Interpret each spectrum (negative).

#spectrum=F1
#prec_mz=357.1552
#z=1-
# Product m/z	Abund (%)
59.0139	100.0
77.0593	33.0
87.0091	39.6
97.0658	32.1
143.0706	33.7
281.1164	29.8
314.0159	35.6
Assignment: Composition C17H25O8-; not identified further. Retention 0.5 min. Collision energy 30.
Annotated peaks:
  59.0139 C2H3O2-
  87.0091 C3H3O3-
  97.0658 C6H9O-
  143.0706 C7H11O3-

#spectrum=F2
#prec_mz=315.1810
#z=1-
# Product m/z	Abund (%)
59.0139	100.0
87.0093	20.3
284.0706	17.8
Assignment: Composition C16H27O6-; not identified further. Retention 0.5 min. Collision energy 30.
Annotated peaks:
  59.0139 C2H3O2-
  87.0093 C3H3O3-

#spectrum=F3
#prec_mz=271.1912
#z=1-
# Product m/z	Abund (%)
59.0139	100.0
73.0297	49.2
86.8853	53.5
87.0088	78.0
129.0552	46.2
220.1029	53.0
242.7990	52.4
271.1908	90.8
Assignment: Composition C15H27O4-; not identified further. Retention 0.5 min. Collision energy 30.
Annotated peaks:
  59.0139 C2H3O2-
  73.0297 C3H5O2-
  87.0088 C3H3O3-
  129.0552 C6H9O3-
  271.1908 precursor

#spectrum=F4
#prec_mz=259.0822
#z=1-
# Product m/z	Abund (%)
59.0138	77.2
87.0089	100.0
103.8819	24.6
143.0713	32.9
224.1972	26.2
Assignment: Composition C11H15O7-; not identified further. Retention 0.5 min. Collision energy 30.
Candidates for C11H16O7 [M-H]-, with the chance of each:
  CC(=O)C1(O)OC(C)C(O)(C(C)=O)C1(O)C(C)=O (0.09)
  CC(=O)OC1C(C)OC(O)(C(C)=O)C1(O)C(C)=O (0.06)
  CC(=O)OC1OC2OC(C)(C)OC2C1OC(C)=O (0.03)
  other (0.82)
Annotated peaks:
  59.0138 C2H3O2-
  87.0089 C3H3O3-
  143.0713 C7H11O3-

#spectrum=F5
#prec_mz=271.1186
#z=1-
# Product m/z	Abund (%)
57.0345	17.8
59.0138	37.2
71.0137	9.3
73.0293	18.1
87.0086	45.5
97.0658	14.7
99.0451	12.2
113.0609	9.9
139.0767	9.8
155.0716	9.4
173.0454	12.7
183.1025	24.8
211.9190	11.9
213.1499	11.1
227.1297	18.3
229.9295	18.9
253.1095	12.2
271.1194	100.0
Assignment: Composition C13H19O6-; not identified further. Retention 0.5 min. Collision energy 30.
Annotated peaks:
  57.0345 C3H5O-
  59.0138 C2H3O2-
  71.0137 C3H3O2-
  73.0293 C3H5O2-
  87.0086 C3H3O3-
  97.0658 C6H9O-
  99.0451 C5H7O2-
  113.0609 C6H9O2-
  139.0767 C8H11O2-
  155.0716 C8H11O3-
  173.0454 C7H9O5-
  183.1025 C10H15O3-
  227.1297 C12H19O4-
  271.1194 precursor

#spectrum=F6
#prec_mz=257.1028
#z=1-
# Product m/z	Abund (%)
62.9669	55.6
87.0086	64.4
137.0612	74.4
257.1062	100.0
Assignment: Composition C12H17O6-; not identified further. Retention 0.5 min. Collision energy 30.
Candidates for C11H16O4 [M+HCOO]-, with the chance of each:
  3-(2-ethoxyphenoxy)propane-1,2-diol, CCOc1ccccc1OCC(O)CO (0.16)
  other (0.84)
Annotated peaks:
  87.0086 C3H3O3-
  137.0612 C8H9O2-

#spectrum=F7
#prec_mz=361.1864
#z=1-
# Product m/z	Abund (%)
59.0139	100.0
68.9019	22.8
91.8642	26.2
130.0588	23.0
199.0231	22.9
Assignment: Composition C17H29O8-; not identified further. Retention 0.5 min. Collision energy 30.
Annotated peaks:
  59.0139 C2H3O2-

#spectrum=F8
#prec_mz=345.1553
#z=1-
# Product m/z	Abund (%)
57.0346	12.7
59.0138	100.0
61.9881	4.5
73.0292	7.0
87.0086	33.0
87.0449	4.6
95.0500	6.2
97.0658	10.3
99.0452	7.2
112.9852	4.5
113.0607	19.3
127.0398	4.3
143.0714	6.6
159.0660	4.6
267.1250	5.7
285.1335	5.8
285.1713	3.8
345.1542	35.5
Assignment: Composition C16H25O8-; not identified further. Retention 0.6 min. Collision energy 30.
Annotated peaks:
  57.0346 C3H5O-
  59.0138 C2H3O2-
  73.0292 C3H5O2-
  87.0086 C3H3O3-
  87.0449 C4H7O2-
  95.0500 C6H7O-
  97.0658 C6H9O-
  99.0452 C5H7O2-
  113.0607 C6H9O2-
  127.0398 C6H7O3-
  143.0714 C7H11O3-
  159.0660 C7H11O4-
  285.1335 C14H21O6-
  345.1542 precursor

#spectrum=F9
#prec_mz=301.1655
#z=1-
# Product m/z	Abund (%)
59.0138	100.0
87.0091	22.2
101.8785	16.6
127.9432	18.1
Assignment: Composition C15H25O6-; not identified further. Retention 0.6 min. Collision energy 30.
Annotated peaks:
  59.0138 C2H3O2-
  87.0091 C3H3O3-

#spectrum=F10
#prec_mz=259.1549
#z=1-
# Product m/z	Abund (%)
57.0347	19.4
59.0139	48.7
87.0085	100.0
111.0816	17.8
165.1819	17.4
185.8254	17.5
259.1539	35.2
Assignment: Composition C13H23O5-; not identified further. Retention 0.6 min. Collision energy 30.
Annotated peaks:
  57.0347 C3H5O-
  59.0139 C2H3O2-
  87.0085 C3H3O3-
  111.0816 C7H11O-
  259.1539 precursor

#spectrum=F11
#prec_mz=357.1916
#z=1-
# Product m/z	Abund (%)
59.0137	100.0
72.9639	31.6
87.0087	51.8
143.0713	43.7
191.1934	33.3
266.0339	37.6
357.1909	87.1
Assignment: Composition C18H29O7-; not identified further. Retention 0.6 min. Collision energy 30.
Annotated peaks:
  59.0137 C2H3O2-
  87.0087 C3H3O3-
  143.0713 C7H11O3-
  357.1909 precursor

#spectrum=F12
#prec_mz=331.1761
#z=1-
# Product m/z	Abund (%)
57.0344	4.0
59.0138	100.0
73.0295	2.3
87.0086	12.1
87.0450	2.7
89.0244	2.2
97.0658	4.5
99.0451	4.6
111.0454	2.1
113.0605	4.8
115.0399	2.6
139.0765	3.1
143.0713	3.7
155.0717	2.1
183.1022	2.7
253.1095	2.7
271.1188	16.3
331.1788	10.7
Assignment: Composition C16H27O7-; not identified further. Retention 0.6 min. Collision energy 30.
Annotated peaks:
  59.0138 C2H3O2-
  87.0086 C3H3O3-
  97.0658 C6H9O-
  99.0451 C5H7O2-
  113.0605 C6H9O2-
  271.1188 C13H19O6-
  331.1788 precursor

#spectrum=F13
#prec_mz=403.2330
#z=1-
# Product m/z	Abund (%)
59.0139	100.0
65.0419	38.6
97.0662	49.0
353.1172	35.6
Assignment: Composition C20H35O8-; not identified further. Retention 0.6 min. Collision energy 30.
Annotated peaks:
  59.0139 C2H3O2-
  97.0662 C6H9O-

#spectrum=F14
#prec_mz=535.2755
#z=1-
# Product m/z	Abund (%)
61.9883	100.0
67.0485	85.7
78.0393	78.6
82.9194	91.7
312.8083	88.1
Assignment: Unassigned. Retention 0.6 min. Collision energy 30.

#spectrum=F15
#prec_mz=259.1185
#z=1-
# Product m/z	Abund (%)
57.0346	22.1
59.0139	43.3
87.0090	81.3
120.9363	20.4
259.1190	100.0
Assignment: Composition C12H19O6-; not identified further. Retention 0.6 min. Collision energy 30.
Annotated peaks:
  57.0346 C3H5O-
  59.0139 C2H3O2-
  87.0090 C3H3O3-
  259.1190 precursor

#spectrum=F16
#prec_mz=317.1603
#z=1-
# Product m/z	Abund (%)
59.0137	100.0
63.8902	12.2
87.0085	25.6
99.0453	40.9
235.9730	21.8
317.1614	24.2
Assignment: Tentative composition C15H25O7-. Retention 0.6 min. Collision energy 30.
Annotated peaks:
  59.0137 C2H3O2-
  87.0085 C3H3O3-
  99.0453 C5H7O2-
  317.1614 precursor

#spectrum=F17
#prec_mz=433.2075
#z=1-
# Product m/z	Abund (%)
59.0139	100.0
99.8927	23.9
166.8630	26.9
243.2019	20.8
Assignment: Composition C20H33O10-; not identified further. Retention 0.6 min. Collision energy 30.
Annotated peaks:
  59.0139 C2H3O2-

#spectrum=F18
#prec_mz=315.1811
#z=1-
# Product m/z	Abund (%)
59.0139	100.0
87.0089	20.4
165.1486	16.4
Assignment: Composition C16H27O6-; not identified further. Retention 0.6 min. Collision energy 30.
Annotated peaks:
  59.0139 C2H3O2-
  87.0089 C3H3O3-

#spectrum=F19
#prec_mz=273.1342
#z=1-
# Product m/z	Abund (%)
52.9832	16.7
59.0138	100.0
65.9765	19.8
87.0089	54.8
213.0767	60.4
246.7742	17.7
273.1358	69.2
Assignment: Composition C13H21O6-; not identified further. Retention 0.6 min. Collision energy 30.
Annotated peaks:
  59.0138 C2H3O2-
  87.0089 C3H3O3-
  213.0767 C10H13O5-
  273.1358 precursor

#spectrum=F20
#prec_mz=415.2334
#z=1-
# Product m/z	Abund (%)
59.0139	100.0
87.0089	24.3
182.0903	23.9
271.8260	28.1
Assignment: Composition C21H35O8-; not identified further. Retention 0.6 min. Collision energy 30.
Annotated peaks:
  59.0139 C2H3O2-
  87.0089 C3H3O3-

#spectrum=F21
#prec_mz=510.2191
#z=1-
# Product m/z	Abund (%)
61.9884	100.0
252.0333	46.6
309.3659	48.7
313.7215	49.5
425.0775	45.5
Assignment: Not annotated. Retention 0.6 min. Collision energy 30.

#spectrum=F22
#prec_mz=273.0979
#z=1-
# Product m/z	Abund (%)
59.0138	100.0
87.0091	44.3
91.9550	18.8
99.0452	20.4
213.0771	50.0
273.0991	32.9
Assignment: Composition C12H17O7-; not identified further. Retention 0.6 min. Collision energy 30.
Annotated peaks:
  59.0138 C2H3O2-
  87.0091 C3H3O3-
  99.0452 C5H7O2-
  213.0771 C10H13O5-
  273.0991 precursor

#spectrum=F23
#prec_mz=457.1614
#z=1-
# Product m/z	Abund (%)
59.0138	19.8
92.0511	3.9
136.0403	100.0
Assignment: No annotation. Retention 0.6 min. Collision energy 30.

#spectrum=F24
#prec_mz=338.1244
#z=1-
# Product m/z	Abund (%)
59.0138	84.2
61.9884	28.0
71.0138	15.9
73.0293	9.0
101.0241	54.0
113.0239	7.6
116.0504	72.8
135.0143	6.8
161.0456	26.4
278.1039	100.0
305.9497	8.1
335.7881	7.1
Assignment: Composition C16H20NO7-; not identified further. Retention 0.6 min. Collision energy 30.
Annotated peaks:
  59.0138 C2H3O2-
  71.0138 C3H3O2-
  73.0293 C3H5O2-
  101.0241 C4H5O3-
  113.0239 C5H5O3-
  116.0504 C8H6N-
  161.0456 C6H9O5-
  278.1039 C14H16NO5-

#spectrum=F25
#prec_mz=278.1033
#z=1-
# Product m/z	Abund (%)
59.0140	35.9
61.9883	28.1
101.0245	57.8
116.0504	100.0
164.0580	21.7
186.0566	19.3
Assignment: Tentative composition C14H16NO5-. Retention 0.6 min. Collision energy 30.
Annotated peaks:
  59.0140 C2H3O2-
  101.0245 C4H5O3-
  116.0504 C8H6N-
  186.0566 C11H8NO2-

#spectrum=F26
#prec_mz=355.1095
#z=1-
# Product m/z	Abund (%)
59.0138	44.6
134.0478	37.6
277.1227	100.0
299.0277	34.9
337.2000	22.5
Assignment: Likely formula C13H24N2O5S ([M+Cl]-, ion C13H24ClN2O5S-). Class: Carboxylic acids and derivatives. This ion alone may not settle the call. Retention 0.6 min. Collision energy 30.
Annotated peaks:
  59.0138 C2H3O2-
  134.0478 C7H6N2O-•
  277.1227 C11H21N2O4S-

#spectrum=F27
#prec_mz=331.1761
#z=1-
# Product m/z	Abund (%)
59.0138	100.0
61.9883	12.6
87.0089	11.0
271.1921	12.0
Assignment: Composition C16H27O7-; not identified further. Retention 0.7 min. Collision energy 30.
Annotated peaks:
  59.0138 C2H3O2-
  87.0089 C3H3O3-

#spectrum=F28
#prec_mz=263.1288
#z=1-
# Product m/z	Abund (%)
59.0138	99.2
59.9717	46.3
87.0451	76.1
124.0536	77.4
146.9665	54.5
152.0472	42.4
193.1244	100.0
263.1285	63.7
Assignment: Composition C15H19O4-; not identified further. Retention 0.7 min. Collision energy 30.
Annotated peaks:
  59.0138 C2H3O2-
  87.0451 C4H7O2-
  124.0536 C7H8O2-•
  152.0472 C8H8O3-•
  193.1244 C12H17O2-
  263.1285 precursor

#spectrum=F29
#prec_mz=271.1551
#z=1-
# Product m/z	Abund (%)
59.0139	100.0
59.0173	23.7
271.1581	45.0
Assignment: Composition C14H23O5-; not identified further. This ion alone may not settle the call. Retention 0.7 min. Collision energy 30.
Annotated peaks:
  59.0139 C2H3O2-
  271.1581 precursor

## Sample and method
Acquired on: Thermo Orbitrap ID-X Tribrid
Study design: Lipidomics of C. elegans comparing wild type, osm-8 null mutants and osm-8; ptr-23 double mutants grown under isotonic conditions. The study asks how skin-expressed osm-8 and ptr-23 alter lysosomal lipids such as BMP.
Run type: pooled QC
Method: negative mode lipidomics, C18
Run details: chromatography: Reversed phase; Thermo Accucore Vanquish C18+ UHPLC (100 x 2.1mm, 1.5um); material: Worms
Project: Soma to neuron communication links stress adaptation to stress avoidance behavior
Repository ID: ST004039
